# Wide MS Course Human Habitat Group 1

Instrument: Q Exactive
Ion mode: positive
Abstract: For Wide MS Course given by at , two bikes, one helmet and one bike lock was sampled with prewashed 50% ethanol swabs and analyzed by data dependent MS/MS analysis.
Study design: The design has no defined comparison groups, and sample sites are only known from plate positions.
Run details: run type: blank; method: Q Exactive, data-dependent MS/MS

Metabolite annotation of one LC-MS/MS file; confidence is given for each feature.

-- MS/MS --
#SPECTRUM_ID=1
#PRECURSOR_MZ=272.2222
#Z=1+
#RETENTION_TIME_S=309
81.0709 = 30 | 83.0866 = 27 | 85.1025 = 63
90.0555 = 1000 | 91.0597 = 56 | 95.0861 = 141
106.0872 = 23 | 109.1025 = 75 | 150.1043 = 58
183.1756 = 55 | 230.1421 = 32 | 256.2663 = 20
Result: [M+H]+ of C15H29NO3; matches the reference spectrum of CCCCCCCCCCCC(=O)NC(C)C(=O)O. Alternative with the same formula: N-Dodecanoyl-N-methylglycine.
Fragment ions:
  183.1756 C12H23O+ loss of C3H7NO2
  109.1025 C8H13+ loss of C7H17NO3
  95.0861 C7H11+ loss of C8H19NO3
  90.0555 C3H8NO2+ loss of C12H22O
  85.1025 C6H13+ loss of C9H17NO3
  83.0866 C6H11+ loss of C9H19NO3
  81.0709 C6H9+ loss of C9H21NO3

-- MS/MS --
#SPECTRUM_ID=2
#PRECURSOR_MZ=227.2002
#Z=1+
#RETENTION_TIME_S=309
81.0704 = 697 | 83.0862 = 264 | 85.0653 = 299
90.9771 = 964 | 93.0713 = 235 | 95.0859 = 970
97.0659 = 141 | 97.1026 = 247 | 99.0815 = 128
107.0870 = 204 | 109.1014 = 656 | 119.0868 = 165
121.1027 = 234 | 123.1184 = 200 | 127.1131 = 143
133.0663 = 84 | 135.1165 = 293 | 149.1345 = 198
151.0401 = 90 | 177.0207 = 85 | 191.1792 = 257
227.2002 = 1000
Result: Ion C14H27O2+, likely [M+H]+ of C14H26O2; structure open. (p = 0.98).
Fragment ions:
  227.2002 precursor
  191.1792 C14H23+ loss of 2 H2O
  127.1131 C8H15O+ loss of C6H12O
  119.0868 C9H11+ loss of C5H16O2
  109.1014 C8H13+ loss of C6H14O2
  99.0815 C6H11O+ loss of C8H16O
  97.0659 C6H9O+ loss of C8H18O
  95.0859 C7H11+ loss of C7H16O2
  85.0653 C5H9O+ loss of C9H18O
  83.0862 C6H11+ loss of C8H16O2
  81.0704 C6H9+ loss of C8H18O2

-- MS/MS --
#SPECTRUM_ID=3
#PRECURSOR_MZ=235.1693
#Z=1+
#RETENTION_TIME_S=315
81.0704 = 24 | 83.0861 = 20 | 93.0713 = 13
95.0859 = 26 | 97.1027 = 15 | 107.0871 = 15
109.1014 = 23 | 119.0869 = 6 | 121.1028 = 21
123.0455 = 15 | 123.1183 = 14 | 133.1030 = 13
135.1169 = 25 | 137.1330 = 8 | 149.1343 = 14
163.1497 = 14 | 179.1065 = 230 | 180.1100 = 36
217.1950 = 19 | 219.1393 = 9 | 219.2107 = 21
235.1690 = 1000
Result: Ion formula C15H23O2+; adduct and structure open. (p = 1.00).
Fragment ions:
  235.1690 precursor
  179.1065 C11H15O2+ loss of C4H8
  163.1497 C12H19+ loss of C3H4O2
  135.1169 C10H15+ loss of C5H8O2
  109.1014 C8H13+ loss of C7H10O2
  95.0859 C7H11+ loss of C8H12O2
  83.0861 C6H11+ loss of C9H12O2
  81.0704 C6H9+ loss of C9H14O2

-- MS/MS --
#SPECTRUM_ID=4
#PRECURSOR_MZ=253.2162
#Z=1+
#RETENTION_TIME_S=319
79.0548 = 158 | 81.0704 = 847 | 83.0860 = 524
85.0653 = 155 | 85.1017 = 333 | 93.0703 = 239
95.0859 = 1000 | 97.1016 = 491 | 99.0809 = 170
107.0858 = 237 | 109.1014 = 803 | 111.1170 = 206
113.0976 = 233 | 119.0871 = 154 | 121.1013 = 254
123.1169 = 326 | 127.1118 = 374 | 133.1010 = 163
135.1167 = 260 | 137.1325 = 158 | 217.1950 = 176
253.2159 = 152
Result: Ion formula C16H29O2+; adduct and structure open. Class: Fatty Acyls. (p = 1.00).
Fragment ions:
  253.2159 precursor
  217.1950 C16H25+ loss of 2 H2O
  137.1325 C10H17+ loss of C6H12O2
  135.1167 C10H15+ loss of C6H14O2
  133.1010 C10H13+ loss of C6H16O2
  127.1118 C8H15O+ loss of C8H14O
  123.1169 C9H15+ loss of C7H14O2
  121.1013 C9H13+ loss of C7H16O2
  111.1170 C8H15+ loss of C8H14O2
  109.1014 C8H13+ loss of C8H16O2
  107.0858 C8H11+ loss of C8H18O2
  99.0809 C6H11O+ loss of C10H18O
  97.1016 C7H13+ loss of C9H16O2
  95.0859 C7H11+ loss of C9H18O2
  93.0703 C7H9+ loss of C9H20O2
  85.1017 C6H13+ loss of C10H16O2
  85.0653 C5H9O+ loss of C11H20O
  83.0860 C6H11+ loss of C10H18O2
  81.0704 C6H9+ loss of C10H20O2
  79.0548 C6H7+ loss of C10H22O2

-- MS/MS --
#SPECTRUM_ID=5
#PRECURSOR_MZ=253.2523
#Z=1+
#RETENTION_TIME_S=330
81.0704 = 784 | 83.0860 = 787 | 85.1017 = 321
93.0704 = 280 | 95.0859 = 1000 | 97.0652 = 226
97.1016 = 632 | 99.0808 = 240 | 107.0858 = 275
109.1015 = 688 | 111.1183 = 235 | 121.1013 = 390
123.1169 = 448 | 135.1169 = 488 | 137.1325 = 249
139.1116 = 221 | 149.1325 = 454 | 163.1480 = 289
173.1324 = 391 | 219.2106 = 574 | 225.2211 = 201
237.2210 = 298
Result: Ion formula C17H33O+; adduct and structure open. (p = 1.00).
Fragment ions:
  219.2106 C16H27+ loss of CH6O
  139.1116 C9H15O+ loss of C8H18
  137.1325 C10H17+ loss of C7H16O
  135.1169 C10H15+ loss of C7H18O
  123.1169 C9H15+ loss of C8H18O
  121.1013 C9H13+ loss of C8H20O
  109.1015 C8H13+ loss of C9H20O
  107.0858 C8H11+ loss of C9H22O
  99.0808 C6H11O+ loss of C11H22
  97.1016 C7H13+ loss of C10H20O
  97.0652 C6H9O+ loss of C11H24
  95.0859 C7H11+ loss of C10H22O
  93.0704 C7H9+ loss of C10H24O
  85.1017 C6H13+ loss of C11H20O
  83.0860 C6H11+ loss of C11H22O
  81.0704 C6H9+ loss of C11H24O

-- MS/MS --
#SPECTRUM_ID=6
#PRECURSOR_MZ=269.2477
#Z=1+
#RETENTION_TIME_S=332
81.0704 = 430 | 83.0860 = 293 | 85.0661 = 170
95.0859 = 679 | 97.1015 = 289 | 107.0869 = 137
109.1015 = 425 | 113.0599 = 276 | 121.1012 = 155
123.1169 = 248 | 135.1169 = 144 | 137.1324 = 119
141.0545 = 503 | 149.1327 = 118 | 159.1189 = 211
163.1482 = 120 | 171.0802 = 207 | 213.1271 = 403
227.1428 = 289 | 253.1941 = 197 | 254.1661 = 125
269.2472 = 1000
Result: Ion formula C17H33O2+; adduct and structure open. (p = 0.99).
Fragment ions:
  269.2472 precursor
  137.1324 C10H17+ loss of C7H16O2
  135.1169 C10H15+ loss of C7H18O2
  123.1169 C9H15+ loss of C8H18O2
  121.1012 C9H13+ loss of C8H20O2
  113.0599 C6H9O2+ loss of C11H24
  109.1015 C8H13+ loss of C9H20O2
  107.0869 C8H11+ loss of C9H22O2
  97.1015 C7H13+ loss of C10H20O2
  95.0859 C7H11+ loss of C10H22O2
  85.0661 C5H9O+ loss of C12H24O
  83.0860 C6H11+ loss of C11H22O2
  81.0704 C6H9+ loss of C11H24O2

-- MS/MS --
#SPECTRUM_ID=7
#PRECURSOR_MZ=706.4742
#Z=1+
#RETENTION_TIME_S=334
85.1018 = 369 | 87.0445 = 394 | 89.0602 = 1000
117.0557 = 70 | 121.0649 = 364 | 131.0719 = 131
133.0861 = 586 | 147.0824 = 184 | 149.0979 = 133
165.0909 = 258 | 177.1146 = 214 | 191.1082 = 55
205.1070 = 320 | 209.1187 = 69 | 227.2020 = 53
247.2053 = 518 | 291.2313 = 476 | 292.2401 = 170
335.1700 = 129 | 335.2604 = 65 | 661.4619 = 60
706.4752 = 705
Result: Ion formula C36H68NO12+; adduct and structure open. (p = 0.93).
Fragment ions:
  706.4752 precursor
  292.2401 C19H32O2+•
  227.2020 C14H27O2+
  209.1187 C12H17O3+
  205.1070 C9H17O5+
  191.1082 C12H15O2+
  177.1146 C11H15NO+•
  165.0909 C10H13O2+
  133.0861 C6H13O3+
  121.0649 C8H9O+
  117.0557 C5H9O3+
  89.0602 C4H9O2+
  87.0445 C4H7O2+
  85.1018 C6H13+

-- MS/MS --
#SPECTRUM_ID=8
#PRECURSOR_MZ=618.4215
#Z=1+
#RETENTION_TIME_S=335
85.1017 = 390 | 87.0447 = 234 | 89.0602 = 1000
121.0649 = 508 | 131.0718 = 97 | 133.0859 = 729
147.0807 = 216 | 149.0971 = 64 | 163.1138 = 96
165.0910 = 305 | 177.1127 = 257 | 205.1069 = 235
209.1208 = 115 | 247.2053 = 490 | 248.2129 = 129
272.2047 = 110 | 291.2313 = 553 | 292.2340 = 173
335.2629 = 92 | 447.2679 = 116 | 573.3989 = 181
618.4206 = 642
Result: Ion C32H60NO10+, likely [M+NH4]+ of C32H56O10; structure open. (p = 0.98).
Ranked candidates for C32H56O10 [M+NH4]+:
  CCCCCCCCCc1ccc(OCCOCCOCCOCCOCCOCCOCCOCCC(=O)O)cc1 (30%)
  CCCCCCCCCc1ccc(OCCOCCOCCOCCOCCOCCOCCOCC(=O)OC)cc1 (3%)
  something else (67%)
Fragment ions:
  618.4206 precursor
  209.1208 C15H15N+•
  205.1069 C9H17O5+
  177.1127 C8H17O4+
  165.0910 C10H13O2+
  149.0971 C10H13O+
  147.0807 C10H11O+
  133.0859 C6H13O3+
  121.0649 C8H9O+
  89.0602 C4H9O2+
  87.0447 C4H7O2+
  85.1017 C6H13+

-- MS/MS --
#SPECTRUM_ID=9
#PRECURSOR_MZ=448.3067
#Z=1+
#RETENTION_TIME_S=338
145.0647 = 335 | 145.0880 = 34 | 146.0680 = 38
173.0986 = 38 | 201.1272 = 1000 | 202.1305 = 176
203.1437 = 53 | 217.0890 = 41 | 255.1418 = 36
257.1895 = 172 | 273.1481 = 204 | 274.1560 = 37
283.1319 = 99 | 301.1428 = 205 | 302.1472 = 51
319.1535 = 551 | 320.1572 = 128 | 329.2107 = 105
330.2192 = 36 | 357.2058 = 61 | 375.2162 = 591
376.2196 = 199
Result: Unknown.

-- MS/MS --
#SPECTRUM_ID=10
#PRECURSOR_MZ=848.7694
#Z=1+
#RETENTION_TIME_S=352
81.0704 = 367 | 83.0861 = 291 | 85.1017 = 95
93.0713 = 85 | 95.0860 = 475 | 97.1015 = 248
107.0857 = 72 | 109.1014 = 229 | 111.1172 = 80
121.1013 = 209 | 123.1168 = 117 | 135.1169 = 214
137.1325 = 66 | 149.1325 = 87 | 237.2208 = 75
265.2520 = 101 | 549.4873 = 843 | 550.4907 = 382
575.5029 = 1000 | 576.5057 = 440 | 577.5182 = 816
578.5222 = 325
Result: triacylglycerol; TG 50:2; C53H98O6; [M+NH4]+.
Fragment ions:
  149.1325 C11H17+
  137.1325 C10H17+
  135.1169 C10H15+
  123.1168 C9H15+
  121.1013 C9H13+
  111.1172 C8H15+
  109.1014 C8H13+
  107.0857 C8H11+
  97.1015 C7H13+
  95.0860 C7H11+
  85.1017 C6H13+
  83.0861 C6H11+
  81.0704 C6H9+

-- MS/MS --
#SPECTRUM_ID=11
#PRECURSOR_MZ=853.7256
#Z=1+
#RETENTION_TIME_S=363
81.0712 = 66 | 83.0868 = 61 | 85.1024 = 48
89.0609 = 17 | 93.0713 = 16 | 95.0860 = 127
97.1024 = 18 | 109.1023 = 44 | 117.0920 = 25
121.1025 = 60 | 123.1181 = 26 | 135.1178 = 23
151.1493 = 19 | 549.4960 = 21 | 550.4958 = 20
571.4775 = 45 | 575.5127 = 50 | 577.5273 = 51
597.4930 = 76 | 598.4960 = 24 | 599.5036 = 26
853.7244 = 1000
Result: Ion formula probably C53H98NaO6+.
Fragment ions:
  853.7244 precursor
  599.5036 C37H68NaO4+
  151.1493 C11H19+
  135.1178 C10H15+
  123.1181 C9H15+
  121.1025 C9H13+
  117.0920 C6H13O2+
  109.1023 C8H13+
  97.1024 C7H13+
  95.0860 C7H11+
  85.1024 C6H13+
  83.0868 C6H11+

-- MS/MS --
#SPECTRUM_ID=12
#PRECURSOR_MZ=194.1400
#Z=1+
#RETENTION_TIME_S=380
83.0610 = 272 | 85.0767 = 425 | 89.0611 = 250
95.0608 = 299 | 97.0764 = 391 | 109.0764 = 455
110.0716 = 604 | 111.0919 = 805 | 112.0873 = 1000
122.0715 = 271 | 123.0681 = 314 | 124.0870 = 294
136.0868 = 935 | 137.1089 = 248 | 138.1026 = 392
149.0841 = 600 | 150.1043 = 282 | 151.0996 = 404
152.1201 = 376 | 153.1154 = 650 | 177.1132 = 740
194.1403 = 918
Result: Ion formula C9H16N5+; adduct and structure open. (p = 0.99).
Fragment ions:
  194.1403 precursor
  138.1026 C7H12N3+ loss of C2H4N2
  136.0868 C7H10N3+ loss of C2H6N2
  124.0870 C6H10N3+ loss of C3H6N2
  122.0715 C6H8N3+ loss of C3H8N2
  112.0873 C5H10N3+ loss of C4H6N2
  111.0919 C6H11N2+ loss of C3H5N3
  110.0716 C5H8N3+ loss of C4H8N2
  109.0764 C6H9N2+ loss of C3H7N3
  97.0764 C5H9N2+ loss of C4H7N3
  95.0608 C5H7N2+ loss of C4H9N3
  85.0767 C4H9N2+ loss of C5H7N3
  83.0610 C4H7N2+ loss of C5H9N3

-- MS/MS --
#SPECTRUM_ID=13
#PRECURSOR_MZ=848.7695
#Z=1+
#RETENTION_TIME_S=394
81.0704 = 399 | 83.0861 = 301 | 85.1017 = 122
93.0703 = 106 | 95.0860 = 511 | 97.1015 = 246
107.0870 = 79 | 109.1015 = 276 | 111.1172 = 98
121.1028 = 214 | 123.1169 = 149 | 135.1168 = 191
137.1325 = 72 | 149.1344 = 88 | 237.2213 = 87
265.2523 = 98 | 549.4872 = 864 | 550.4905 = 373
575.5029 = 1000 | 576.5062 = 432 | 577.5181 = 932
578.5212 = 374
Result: triacylglycerol; TG 50:2; C53H98O6; [M+NH4]+.
Fragment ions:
  237.2213 C16H29O+
  137.1325 C10H17+
  135.1168 C10H15+
  123.1169 C9H15+
  111.1172 C8H15+
  109.1015 C8H13+
  97.1015 C7H13+
  95.0860 C7H11+
  93.0703 C7H9+
  85.1017 C6H13+
  83.0861 C6H11+
  81.0704 C6H9+

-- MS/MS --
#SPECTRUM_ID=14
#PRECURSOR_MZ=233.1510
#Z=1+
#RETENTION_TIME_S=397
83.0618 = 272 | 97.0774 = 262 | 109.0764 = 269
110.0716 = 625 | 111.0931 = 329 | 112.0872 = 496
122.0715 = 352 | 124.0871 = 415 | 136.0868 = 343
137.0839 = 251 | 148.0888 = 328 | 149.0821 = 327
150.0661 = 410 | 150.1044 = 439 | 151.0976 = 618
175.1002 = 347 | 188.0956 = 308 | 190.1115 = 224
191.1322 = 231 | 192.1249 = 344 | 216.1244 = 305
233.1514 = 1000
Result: Ion formula C11H17N6+; adduct and structure open. This ion alone may not settle the call. (p = 0.93).
Fragment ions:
  233.1514 precursor
  216.1244 C11H14N5+ loss of NH3
  192.1249 C9H14N5+ loss of C2H3N
  151.0976 C7H11N4+ loss of C4H6N2
  149.0821 C7H9N4+ loss of C4H8N2
  136.0868 C7H10N3+ loss of C4H7N3
  124.0871 C6H10N3+ loss of C5H7N3
  122.0715 C6H8N3+ loss of C5H9N3
  112.0872 C5H10N3+ loss of C6H7N3
  110.0716 C5H8N3+ loss of C6H9N3
  109.0764 C6H9N2+ loss of C5H8N4

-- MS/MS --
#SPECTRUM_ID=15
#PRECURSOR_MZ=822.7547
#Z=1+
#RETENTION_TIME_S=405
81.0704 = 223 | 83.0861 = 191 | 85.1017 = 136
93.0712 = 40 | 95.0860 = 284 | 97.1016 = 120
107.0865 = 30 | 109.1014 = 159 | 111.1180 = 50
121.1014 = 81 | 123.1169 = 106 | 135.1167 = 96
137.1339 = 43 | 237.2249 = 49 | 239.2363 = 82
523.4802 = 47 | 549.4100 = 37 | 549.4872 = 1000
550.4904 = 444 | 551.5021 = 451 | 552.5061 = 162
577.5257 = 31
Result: Lipid: TG 48:1 (C51H96O6, [M+NH4]+).
Fragment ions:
  137.1339 C10H17+
  135.1167 C10H15+
  123.1169 C9H15+
  121.1014 C9H13+
  111.1180 C8H15+
  109.1014 C8H13+
  97.1016 C7H13+
  95.0860 C7H11+
  85.1017 C6H13+
  83.0861 C6H11+
  81.0704 C6H9+

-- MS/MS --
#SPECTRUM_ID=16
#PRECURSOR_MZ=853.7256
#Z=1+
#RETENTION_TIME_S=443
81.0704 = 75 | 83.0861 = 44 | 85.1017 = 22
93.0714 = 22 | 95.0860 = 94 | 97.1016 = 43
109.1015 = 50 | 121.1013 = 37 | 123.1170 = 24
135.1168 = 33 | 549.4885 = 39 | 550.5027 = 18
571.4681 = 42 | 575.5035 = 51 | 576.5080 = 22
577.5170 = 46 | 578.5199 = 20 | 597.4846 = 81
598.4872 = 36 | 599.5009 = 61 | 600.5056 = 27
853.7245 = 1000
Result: Ion formula probably C53H98NaO6+.
Fragment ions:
  853.7245 precursor
  575.5035 C35H68NaO4+
  135.1168 C10H15+
  123.1170 C9H15+
  121.1013 C9H13+
  109.1015 C8H13+
  97.1016 C7H13+
  95.0860 C7H11+
  85.1017 C6H13+
  83.0861 C6H11+
  81.0704 C6H9+
